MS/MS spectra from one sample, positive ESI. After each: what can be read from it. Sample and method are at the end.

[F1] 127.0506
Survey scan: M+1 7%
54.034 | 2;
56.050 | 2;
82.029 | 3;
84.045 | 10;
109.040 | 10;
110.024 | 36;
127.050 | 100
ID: Fragments: 110.024 C5H4NO2+, 84.045 C4H6NO+. Neutral formula C5H6N2O2 ([M+H]+); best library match Thymine, SMILES Oc1nc(O)ncc1C. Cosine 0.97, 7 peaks. It comes off at 170 s. Collision energy 40.

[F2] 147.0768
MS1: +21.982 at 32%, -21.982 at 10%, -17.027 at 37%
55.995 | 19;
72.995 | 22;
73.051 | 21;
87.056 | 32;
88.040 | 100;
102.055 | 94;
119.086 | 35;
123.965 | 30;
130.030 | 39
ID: Assigned ions: 102.055 C4H8NO2+, 88.040 C3H6NO2+, 87.056 C3H7N2O+. Likely formula C5H10N2O3 ([M+H]+, ion C5H11N2O3+). Likely class: Carboxylic acids and derivatives. Confidence 0.93. It comes off at 170 s. Collision energy 40.

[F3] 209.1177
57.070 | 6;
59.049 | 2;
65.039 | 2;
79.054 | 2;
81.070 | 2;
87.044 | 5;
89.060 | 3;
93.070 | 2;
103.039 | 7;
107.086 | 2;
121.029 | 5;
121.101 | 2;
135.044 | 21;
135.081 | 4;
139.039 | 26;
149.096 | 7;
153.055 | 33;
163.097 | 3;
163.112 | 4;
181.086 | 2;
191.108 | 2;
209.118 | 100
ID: Peaks explained: 153.055 C8H9O3+, 149.096 C10H13O+, 139.039 C7H7O3+, 135.044 C8H7O2+. The ion is C12H17O3+. Confidence 1.00. It comes off at 170 s. Collision energy 40.

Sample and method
MS platform: Thermo Q Exactive HF-X Orbitrap
Preparation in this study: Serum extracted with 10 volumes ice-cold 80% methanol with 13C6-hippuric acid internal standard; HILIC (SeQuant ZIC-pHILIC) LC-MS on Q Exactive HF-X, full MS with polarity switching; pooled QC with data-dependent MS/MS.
Method: positive ion data-dependent MS/MS
Run type: pooled QC
This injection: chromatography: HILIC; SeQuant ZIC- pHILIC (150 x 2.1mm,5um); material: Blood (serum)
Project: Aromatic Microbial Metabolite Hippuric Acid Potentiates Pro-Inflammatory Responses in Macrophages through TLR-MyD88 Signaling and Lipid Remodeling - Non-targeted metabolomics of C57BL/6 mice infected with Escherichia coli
